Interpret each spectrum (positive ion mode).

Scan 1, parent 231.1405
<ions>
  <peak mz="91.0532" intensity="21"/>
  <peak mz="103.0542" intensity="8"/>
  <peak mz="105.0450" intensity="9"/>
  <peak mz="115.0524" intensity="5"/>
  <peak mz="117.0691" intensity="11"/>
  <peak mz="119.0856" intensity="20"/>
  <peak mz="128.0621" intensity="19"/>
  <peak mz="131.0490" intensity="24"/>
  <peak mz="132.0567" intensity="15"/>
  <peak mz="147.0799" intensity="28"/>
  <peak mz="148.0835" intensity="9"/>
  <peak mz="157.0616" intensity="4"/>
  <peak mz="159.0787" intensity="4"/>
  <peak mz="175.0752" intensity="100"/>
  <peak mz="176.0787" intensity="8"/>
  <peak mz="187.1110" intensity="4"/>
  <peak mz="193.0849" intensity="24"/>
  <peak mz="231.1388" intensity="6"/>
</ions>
Ion formula C15H19O2+; adduct and structure open. Estimated probability 1.00. It comes off at 5.7 min.
Peak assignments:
- 91.0532: C7H7+
- 103.0542: C8H7+
- 117.0691: C9H9+
- 119.0856: C9H11+
- 128.0621: C10H8+•
- 131.0490: C9H7O+
- 132.0567: C9H8O+•
- 147.0799: C10H11O+
- 175.0752: C11H11O2+
- 187.1110: C13H15O+
- 231.1388: C15H19O2+ precursor

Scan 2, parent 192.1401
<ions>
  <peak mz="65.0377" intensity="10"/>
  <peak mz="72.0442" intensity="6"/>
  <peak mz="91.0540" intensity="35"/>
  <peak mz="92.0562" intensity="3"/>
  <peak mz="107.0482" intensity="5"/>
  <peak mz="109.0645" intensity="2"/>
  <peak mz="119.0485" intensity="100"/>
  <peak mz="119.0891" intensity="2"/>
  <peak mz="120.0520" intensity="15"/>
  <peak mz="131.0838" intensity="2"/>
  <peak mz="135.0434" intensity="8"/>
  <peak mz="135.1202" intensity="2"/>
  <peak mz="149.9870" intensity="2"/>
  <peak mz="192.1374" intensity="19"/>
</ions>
Ion formula C12H18NO+; adduct and structure open. Likely class: Benzene and substituted derivatives. Estimated probability 1.00. It comes off at 5.7 min.
Peak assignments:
- 65.0377: C5H5+
- 72.0442: C3H6NO+
- 91.0540: C7H7+
- 107.0482: C7H7O+
- 119.0485: C8H7O+
- 192.1374: C12H18NO+ precursor

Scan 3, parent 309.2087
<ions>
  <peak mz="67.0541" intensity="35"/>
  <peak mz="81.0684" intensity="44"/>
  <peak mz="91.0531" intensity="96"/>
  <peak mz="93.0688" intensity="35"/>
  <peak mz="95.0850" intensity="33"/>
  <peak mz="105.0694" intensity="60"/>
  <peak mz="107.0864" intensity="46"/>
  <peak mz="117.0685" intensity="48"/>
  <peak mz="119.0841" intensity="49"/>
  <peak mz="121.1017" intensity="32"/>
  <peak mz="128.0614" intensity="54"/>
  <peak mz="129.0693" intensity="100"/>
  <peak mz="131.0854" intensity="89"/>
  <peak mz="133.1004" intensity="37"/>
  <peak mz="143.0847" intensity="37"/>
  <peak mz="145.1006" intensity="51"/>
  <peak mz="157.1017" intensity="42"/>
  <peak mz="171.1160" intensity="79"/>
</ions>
Tentative composition C18H29O4+. Estimated probability 0.63. It comes off at 5.8 min.
Peak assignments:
- 67.0541: C5H7+
- 91.0531: C7H7+
- 93.0688: C7H9+
- 95.0850: C7H11+
- 105.0694: C8H9+
- 107.0864: C8H11+
- 121.1017: C9H13+
- 128.0614: C10H8+•
- 129.0693: C10H9+
- 131.0854: C10H11+
- 133.1004: C10H13+
- 143.0847: C11H11+
- 145.1006: C11H13+
- 157.1017: C12H13+

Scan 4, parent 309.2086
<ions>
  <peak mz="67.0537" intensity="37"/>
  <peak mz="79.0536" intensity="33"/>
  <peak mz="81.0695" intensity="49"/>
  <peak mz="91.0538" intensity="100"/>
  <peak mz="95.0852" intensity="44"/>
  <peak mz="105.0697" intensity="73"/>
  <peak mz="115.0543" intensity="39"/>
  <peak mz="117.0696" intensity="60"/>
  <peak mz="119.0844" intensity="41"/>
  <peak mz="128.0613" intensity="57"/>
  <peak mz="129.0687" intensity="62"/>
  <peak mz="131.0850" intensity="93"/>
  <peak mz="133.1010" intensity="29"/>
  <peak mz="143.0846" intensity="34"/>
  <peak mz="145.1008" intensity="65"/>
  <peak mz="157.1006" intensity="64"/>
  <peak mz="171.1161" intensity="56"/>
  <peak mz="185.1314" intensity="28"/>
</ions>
Tentative composition C18H29O4+. Estimated probability 0.63. It comes off at 5.8 min.
Peak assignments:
- 67.0537: C5H7+
- 79.0536: C6H7+
- 81.0695: C6H9+
- 91.0538: C7H7+
- 95.0852: C7H11+
- 105.0697: C8H9+
- 115.0543: C9H7+
- 117.0696: C9H9+
- 119.0844: C9H11+
- 128.0613: C10H8+•
- 129.0687: C10H9+
- 131.0850: C10H11+
- 133.1010: C10H13+
- 143.0846: C11H11+
- 145.1008: C11H13+
- 157.1006: C12H13+

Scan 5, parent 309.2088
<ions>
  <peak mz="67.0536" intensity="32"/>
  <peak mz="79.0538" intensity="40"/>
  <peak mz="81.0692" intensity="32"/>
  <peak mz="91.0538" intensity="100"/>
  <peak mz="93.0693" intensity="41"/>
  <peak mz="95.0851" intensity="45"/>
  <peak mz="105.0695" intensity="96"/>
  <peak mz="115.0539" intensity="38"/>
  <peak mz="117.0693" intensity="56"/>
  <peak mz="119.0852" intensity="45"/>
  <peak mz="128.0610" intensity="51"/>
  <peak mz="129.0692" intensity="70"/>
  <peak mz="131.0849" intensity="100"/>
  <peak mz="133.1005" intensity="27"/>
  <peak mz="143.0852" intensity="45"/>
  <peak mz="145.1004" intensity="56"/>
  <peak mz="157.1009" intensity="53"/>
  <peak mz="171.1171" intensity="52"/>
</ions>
Tentative composition C18H29O4+. Estimated probability 0.63. It comes off at 5.9 min.
Peak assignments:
- 67.0536: C5H7+
- 79.0538: C6H7+
- 81.0692: C6H9+
- 91.0538: C7H7+
- 93.0693: C7H9+
- 95.0851: C7H11+
- 105.0695: C8H9+
- 115.0539: C9H7+
- 117.0693: C9H9+
- 119.0852: C9H11+
- 128.0610: C10H8+•
- 129.0692: C10H9+
- 131.0849: C10H11+
- 133.1005: C10H13+
- 143.0852: C11H11+
- 145.1004: C11H13+
- 157.1009: C12H13+

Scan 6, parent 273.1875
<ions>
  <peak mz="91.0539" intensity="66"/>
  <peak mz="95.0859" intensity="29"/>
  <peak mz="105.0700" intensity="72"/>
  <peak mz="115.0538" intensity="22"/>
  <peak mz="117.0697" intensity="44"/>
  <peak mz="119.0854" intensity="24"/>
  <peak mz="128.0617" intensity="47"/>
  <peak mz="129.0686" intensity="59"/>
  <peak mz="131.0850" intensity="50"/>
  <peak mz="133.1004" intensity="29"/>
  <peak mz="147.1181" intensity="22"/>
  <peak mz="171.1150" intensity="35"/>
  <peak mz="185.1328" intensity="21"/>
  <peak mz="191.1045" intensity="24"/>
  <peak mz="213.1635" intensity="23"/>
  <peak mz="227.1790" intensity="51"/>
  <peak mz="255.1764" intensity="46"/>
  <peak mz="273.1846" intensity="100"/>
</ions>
Ion formula C18H25O2+; adduct and structure open. Estimated probability 0.99. It comes off at 5.9 min.
Peak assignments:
- 91.0539: C7H7+
- 95.0859: C7H11+
- 105.0700: C8H9+
- 115.0538: C9H7+
- 117.0697: C9H9+
- 119.0854: C9H11+
- 128.0617: C10H8+•
- 129.0686: C10H9+
- 131.0850: C10H11+
- 133.1004: C10H13+
- 185.1328: C14H17+
- 213.1635: C16H21+
- 227.1790: C17H23+
- 273.1846: C18H25O2+ precursor

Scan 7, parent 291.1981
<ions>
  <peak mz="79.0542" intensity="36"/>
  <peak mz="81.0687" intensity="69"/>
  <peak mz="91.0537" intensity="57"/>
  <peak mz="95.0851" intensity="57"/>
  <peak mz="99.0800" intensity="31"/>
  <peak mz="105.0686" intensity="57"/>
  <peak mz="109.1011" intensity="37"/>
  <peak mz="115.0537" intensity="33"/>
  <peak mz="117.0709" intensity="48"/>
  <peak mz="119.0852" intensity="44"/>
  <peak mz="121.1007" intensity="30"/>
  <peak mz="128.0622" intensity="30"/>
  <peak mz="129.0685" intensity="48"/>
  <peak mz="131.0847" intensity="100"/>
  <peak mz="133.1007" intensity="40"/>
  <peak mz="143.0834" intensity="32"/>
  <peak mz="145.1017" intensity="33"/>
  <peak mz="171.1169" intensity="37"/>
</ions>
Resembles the [M+H-H2O]+ spectrum of a known compound (CC(=CC1CCC(C)C2CCC3(C)OC123)C(=O)O, m/z 233.1536); the precursor differs by +C3H6O. Ion formula C18H27O3+. The scaffold is a hypothesis. It comes off at 5.9 min.
Peak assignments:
- 79.0542: C6H7+
- 81.0687: C6H9+
- 91.0537: C7H7+
- 95.0851: C7H11+
- 105.0686: C8H9+
- 115.0537: C9H7+
- 119.0852: C9H11+
- 121.1007: C9H13+
- 128.0622: C10H8+•
- 129.0685: C10H9+
- 131.0847: C10H11+
- 133.1007: C10H13+
- 145.1017: C11H13+

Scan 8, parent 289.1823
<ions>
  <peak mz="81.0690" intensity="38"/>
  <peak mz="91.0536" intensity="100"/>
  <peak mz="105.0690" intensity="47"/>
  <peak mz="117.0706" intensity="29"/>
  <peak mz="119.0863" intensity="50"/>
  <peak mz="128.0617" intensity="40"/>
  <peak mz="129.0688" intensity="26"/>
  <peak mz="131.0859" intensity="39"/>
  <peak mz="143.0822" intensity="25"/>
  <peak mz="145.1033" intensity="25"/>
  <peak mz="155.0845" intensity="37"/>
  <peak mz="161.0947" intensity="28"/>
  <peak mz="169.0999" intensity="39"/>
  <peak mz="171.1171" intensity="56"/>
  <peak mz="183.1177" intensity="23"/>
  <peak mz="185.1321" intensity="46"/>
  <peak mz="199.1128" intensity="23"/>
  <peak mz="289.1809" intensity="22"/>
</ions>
Ion formula C18H25O3+; adduct and structure open. Estimated probability 1.00. It comes off at 6.1 min.
Peak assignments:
- 81.0690: C6H9+
- 91.0536: C7H7+
- 105.0690: C8H9+
- 117.0706: C9H9+
- 119.0863: C9H11+
- 128.0617: C10H8+•
- 129.0688: C10H9+
- 131.0859: C10H11+
- 155.0845: C12H11+
- 161.0947: C11H13O+
- 169.0999: C13H13+
- 171.1171: C13H15+
- 185.1321: C14H17+
- 289.1809: C18H25O3+ precursor

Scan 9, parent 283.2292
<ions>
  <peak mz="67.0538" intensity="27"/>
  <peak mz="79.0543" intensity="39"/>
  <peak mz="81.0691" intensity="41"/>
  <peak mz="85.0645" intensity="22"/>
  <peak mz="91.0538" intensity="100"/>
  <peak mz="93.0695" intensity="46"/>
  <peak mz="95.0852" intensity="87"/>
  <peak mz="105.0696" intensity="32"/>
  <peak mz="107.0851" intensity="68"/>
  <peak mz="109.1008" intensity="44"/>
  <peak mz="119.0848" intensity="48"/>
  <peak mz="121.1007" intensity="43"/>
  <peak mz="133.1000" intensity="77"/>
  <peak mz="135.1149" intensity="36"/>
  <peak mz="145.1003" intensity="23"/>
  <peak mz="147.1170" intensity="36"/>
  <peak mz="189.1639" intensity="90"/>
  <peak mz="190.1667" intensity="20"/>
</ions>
Ion formula C17H31O3+; adduct and structure open. Estimated probability 0.99. It comes off at 6.3 min.
Peak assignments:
- 67.0538: C5H7+
- 79.0543: C6H7+
- 81.0691: C6H9+
- 85.0645: C5H9O+
- 91.0538: C7H7+
- 93.0695: C7H9+
- 95.0852: C7H11+
- 105.0696: C8H9+
- 107.0851: C8H11+
- 109.1008: C8H13+
- 119.0848: C9H11+
- 121.1007: C9H13+
- 133.1000: C10H13+
- 145.1003: C11H13+
- 147.1170: C11H15+
- 189.1639: C14H21+

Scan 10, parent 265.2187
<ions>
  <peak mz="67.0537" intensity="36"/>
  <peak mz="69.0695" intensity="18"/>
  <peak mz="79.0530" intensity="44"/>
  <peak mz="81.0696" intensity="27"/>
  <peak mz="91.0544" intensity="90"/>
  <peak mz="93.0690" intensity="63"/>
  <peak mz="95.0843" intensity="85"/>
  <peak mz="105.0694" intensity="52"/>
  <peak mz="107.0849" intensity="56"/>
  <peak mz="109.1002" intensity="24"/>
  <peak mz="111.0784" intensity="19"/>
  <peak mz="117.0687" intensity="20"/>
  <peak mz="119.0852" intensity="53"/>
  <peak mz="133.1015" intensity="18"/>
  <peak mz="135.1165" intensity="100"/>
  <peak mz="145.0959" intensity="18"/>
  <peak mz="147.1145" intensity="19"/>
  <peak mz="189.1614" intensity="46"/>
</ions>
Ion formula C17H29O2+; adduct and structure open. Estimated probability 0.99. It comes off at 6.3 min.
Peak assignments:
- 67.0537: C5H7+
- 69.0695: C5H9+
- 79.0530: C6H7+
- 81.0696: C6H9+
- 91.0544: C7H7+
- 93.0690: C7H9+
- 95.0843: C7H11+
- 105.0694: C8H9+
- 107.0849: C8H11+
- 109.1002: C8H13+
- 117.0687: C9H9+
- 119.0852: C9H11+
- 133.1015: C10H13+
- 135.1165: C10H15+

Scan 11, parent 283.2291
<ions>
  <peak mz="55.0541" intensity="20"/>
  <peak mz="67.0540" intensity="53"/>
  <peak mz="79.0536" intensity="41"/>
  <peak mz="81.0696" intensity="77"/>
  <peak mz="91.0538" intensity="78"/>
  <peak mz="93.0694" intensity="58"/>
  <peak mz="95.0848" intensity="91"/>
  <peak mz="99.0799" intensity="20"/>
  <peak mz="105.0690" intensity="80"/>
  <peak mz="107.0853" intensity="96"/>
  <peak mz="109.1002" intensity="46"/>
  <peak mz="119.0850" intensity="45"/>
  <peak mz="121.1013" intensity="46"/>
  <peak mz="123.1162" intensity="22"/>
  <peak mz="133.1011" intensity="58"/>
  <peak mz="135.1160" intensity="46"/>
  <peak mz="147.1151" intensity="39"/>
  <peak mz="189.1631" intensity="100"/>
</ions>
Level 3: related to the [M+H-H2O]+ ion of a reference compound, C=CCCCCCCCCCC=CC(O)CC(O)CO, with +O (+15.9949 Da). Ion formula C17H31O3+. The link is tentative. It comes off at 6.3 min.
Peak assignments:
- 79.0536: C6H7+
- 81.0696: C6H9+
- 91.0538: C7H7+
- 93.0694: C7H9+
- 95.0848: C7H11+
- 99.0799: C6H11O+
- 105.0690: C8H9+
- 107.0853: C8H11+
- 109.1002: C8H13+
- 119.0850: C9H11+
- 121.1013: C9H13+
- 133.1011: C10H13+
- 135.1160: C10H15+
- 189.1631: C14H21+

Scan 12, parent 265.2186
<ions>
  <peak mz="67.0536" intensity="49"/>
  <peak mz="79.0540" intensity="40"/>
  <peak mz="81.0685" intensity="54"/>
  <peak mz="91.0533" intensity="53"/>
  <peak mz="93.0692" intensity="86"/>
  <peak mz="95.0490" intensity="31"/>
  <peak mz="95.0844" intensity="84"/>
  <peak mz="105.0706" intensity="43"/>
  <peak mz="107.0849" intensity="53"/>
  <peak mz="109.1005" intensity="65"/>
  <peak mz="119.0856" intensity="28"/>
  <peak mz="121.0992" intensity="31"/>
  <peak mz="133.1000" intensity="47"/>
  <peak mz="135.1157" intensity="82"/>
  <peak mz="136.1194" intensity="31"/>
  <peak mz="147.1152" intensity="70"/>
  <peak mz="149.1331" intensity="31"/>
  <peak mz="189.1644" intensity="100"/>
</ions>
Ion formula C17H29O2+; adduct and structure open. Estimated probability 0.99. It comes off at 6.3 min.
Peak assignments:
- 67.0536: C5H7+
- 79.0540: C6H7+
- 91.0533: C7H7+
- 93.0692: C7H9+
- 95.0490: C6H7O+
- 95.0844: C7H11+
- 105.0706: C8H9+
- 107.0849: C8H11+
- 109.1005: C8H13+
- 119.0856: C9H11+
- 133.1000: C10H13+
- 135.1157: C10H15+
- 149.1331: C11H17+
- 189.1644: C14H21+

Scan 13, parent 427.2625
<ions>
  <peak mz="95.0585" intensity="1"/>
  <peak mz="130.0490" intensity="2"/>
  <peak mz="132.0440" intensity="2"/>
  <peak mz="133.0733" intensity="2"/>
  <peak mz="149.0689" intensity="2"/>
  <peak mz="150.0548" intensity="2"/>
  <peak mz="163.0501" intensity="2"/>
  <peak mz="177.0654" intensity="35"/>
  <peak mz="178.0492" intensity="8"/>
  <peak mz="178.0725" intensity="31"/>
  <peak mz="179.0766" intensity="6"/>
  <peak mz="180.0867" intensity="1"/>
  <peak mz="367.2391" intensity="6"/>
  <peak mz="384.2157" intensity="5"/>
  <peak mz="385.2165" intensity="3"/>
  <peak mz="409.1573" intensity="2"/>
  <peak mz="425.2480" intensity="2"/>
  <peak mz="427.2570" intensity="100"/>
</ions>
Likely formula C25H34N2O4 ([M+H]+, ion C25H35N2O4+). Estimated probability 0.95. It comes off at 6.6 min.
Possible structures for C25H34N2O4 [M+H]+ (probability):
- CC(=O)OC1CCC23Oc4c(c(O)cc5c4CNC5=N)CC2(C)C(C)CCC3C1(C)C: 0.18
- none of these: 0.82
Peak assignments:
- 130.0490: C5H8NO3+
- 132.0440: C8H6NO+
- 150.0548: C8H8NO2+
- 163.0501: C8H7N2O2+
- 177.0654: C9H9N2O2+
- 178.0492: C9H8NO3+
- 178.0725: C9H10N2O2+•
- 367.2391: C23H31N2O2+
- 384.2157: C23H30NO4+
- 427.2570: C25H35N2O4+ precursor

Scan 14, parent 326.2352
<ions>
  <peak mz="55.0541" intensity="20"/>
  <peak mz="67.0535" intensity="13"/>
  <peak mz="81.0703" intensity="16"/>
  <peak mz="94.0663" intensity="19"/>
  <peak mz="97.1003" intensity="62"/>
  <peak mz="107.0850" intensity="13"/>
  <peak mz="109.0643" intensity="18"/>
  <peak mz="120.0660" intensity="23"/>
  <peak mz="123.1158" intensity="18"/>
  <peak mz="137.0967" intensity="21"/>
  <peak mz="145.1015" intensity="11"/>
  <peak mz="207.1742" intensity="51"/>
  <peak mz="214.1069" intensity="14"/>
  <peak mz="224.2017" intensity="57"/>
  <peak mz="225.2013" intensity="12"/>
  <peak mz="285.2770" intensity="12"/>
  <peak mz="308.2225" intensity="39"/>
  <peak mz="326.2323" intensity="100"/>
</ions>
Ion formula C18H32NO4+; adduct and structure open. Estimated probability 1.00. It comes off at 6.6 min.
Peak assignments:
- 55.0541: C4H7+
- 67.0535: C5H7+
- 81.0703: C6H9+
- 97.1003: C7H13+
- 107.0850: C8H11+
- 109.0643: C7H9O+
- 120.0660: C4H10NO3+
- 123.1158: C9H15+
- 137.0967: C9H13O+
- 145.1015: C11H13+
- 207.1742: C14H23O+
- 214.1069: C10H16NO4+
- 224.2017: C14H26NO+
- 308.2225: C18H30NO3+
- 326.2323: C18H32NO4+ precursor

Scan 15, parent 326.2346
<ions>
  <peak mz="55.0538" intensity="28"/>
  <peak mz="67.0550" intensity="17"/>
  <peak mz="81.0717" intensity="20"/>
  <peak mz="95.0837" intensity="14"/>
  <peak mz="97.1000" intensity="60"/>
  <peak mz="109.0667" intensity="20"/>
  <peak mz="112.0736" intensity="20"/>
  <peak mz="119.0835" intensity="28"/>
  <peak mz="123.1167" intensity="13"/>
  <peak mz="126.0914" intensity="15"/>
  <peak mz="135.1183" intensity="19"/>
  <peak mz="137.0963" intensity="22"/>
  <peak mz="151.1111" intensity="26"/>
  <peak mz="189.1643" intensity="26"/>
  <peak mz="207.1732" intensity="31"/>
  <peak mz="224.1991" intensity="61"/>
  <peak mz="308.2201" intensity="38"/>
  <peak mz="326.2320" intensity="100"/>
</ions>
Ion formula C18H32NO4+; adduct and structure open. Estimated probability 1.00. It comes off at 6.6 min.
Peak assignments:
- 55.0538: C4H7+
- 67.0550: C5H7+
- 97.1000: C7H13+
- 123.1167: C9H15+
- 126.0914: C7H12NO+
- 137.0963: C9H13O+
- 151.1111: C10H15O+
- 189.1643: C14H21+
- 207.1732: C14H23O+
- 224.1991: C14H26NO+
- 308.2201: C18H30NO3+
- 326.2320: C18H32NO4+ precursor

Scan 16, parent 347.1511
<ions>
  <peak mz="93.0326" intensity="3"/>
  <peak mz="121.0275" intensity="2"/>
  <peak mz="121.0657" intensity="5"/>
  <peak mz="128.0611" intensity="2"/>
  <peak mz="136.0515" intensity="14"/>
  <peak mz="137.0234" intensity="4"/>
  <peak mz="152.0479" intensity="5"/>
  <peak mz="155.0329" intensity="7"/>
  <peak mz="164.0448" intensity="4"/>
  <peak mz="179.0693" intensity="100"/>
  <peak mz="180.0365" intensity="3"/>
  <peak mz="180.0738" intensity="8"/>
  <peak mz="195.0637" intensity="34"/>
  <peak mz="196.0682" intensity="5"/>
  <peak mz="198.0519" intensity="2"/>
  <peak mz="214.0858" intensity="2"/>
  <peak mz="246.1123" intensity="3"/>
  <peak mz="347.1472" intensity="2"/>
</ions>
Likely formula C19H22O6 ([M+H]+, ion C19H23O6+). Estimated probability 0.95. It comes off at 6.6 min.
Peak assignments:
- 136.0515: C8H8O2+•
- 155.0329: C7H7O4+
- 179.0693: C10H11O3+
- 195.0637: C10H11O4+
- 347.1472: C19H23O6+ precursor

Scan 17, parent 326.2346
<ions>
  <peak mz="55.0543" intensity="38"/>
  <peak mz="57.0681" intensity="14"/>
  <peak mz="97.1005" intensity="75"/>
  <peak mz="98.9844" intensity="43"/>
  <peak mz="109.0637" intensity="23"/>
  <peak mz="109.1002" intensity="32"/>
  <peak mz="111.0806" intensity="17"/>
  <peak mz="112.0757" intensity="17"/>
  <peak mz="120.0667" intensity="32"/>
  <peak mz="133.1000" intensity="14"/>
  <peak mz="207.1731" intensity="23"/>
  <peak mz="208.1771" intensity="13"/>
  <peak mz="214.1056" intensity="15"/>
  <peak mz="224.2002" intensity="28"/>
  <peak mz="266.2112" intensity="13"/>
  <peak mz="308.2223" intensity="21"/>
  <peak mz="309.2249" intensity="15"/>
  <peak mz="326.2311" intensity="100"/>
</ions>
Ion formula C18H32NO4+; adduct and structure open. Estimated probability 1.00. It comes off at 6.7 min.
Peak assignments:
- 55.0543: C4H7+
- 97.1005: C7H13+
- 109.0637: C7H9O+
- 109.1002: C8H13+
- 111.0806: C7H11O+
- 112.0757: C6H10NO+
- 133.1000: C10H13+
- 207.1731: C14H23O+
- 214.1056: C10H16NO4+
- 224.2002: C14H26NO+
- 266.2112: C16H28NO2+
- 308.2223: C18H30NO3+
- 326.2311: C18H32NO4+ precursor

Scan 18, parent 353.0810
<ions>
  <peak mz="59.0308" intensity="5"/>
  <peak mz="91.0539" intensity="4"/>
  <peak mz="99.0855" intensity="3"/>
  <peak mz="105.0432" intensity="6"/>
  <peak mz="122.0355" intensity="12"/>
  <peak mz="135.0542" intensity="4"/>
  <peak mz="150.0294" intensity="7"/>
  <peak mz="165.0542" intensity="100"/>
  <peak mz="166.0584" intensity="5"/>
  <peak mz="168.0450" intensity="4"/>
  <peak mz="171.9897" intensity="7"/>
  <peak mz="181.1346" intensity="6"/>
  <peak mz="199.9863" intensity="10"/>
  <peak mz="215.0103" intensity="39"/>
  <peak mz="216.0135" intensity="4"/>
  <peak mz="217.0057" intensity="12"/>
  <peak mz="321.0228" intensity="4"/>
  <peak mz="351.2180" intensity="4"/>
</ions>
Likely formula C17H17ClO6 ([M+H]+, ion C17H18ClO6+). Likely class: Benzene and substituted derivatives. Estimated probability 0.91. It comes off at 6.7 min.
Possible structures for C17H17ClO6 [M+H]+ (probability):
- COc1cc(OC)c(C(=O)c2c(C)cc(O)cc2OC)c(O)c1Cl: 0.20
- none of these: 0.80
Peak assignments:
- 91.0539: C7H7+
- 122.0355: C7H6O2+•
- 165.0542: C9H9O3+
- 199.9863: C8H5ClO4+•
- 215.0103: C9H8ClO4+
- 217.0057: C12H6ClO2+

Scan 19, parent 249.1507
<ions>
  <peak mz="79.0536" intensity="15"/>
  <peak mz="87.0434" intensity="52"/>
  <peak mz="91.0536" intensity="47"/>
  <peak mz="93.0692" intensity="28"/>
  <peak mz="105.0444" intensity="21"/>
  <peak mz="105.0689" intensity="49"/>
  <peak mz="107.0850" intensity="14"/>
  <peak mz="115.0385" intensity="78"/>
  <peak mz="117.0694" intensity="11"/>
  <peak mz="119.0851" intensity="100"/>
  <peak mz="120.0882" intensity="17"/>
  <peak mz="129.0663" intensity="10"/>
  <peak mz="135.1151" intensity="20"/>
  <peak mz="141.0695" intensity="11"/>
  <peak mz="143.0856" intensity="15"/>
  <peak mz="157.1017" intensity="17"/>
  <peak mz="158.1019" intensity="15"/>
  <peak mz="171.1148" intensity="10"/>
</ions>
Ion formula C15H21O3+; adduct and structure open. Estimated probability 1.00. It comes off at 7.2 min.
Peak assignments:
- 79.0536: C6H7+
- 87.0434: C4H7O2+
- 91.0536: C7H7+
- 93.0692: C7H9+
- 105.0689: C8H9+
- 107.0850: C8H11+
- 115.0385: C5H7O3+
- 117.0694: C9H9+
- 119.0851: C9H11+
- 143.0856: C11H11+
- 157.1017: C12H13+

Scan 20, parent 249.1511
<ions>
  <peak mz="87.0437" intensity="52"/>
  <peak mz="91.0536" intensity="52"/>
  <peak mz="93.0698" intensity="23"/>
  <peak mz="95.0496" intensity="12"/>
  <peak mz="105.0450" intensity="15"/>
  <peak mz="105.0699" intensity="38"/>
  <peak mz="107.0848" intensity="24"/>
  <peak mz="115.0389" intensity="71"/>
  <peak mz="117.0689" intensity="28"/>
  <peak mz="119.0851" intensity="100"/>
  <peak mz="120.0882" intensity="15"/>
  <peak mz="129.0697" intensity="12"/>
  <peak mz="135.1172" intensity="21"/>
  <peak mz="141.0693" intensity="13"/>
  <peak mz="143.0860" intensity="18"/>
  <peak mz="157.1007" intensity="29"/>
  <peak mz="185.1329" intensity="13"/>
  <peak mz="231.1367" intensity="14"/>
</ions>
Ion formula C15H21O3+; adduct and structure open. Estimated probability 1.00. It comes off at 7.2 min.
Peak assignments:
- 87.0437: C4H7O2+
- 91.0536: C7H7+
- 93.0698: C7H9+
- 95.0496: C6H7O+
- 105.0699: C8H9+
- 107.0848: C8H11+
- 115.0389: C5H7O3+
- 117.0689: C9H9+
- 119.0851: C9H11+
- 129.0697: C10H9+
- 135.1172: C10H15+
- 143.0860: C11H11+
- 157.1007: C12H13+
- 185.1329: C14H17+
- 231.1367: C15H19O2+

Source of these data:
Species: Stachybotrys
Instrument: Xevo G2 Q-Tof
Title: Stachybotrys at
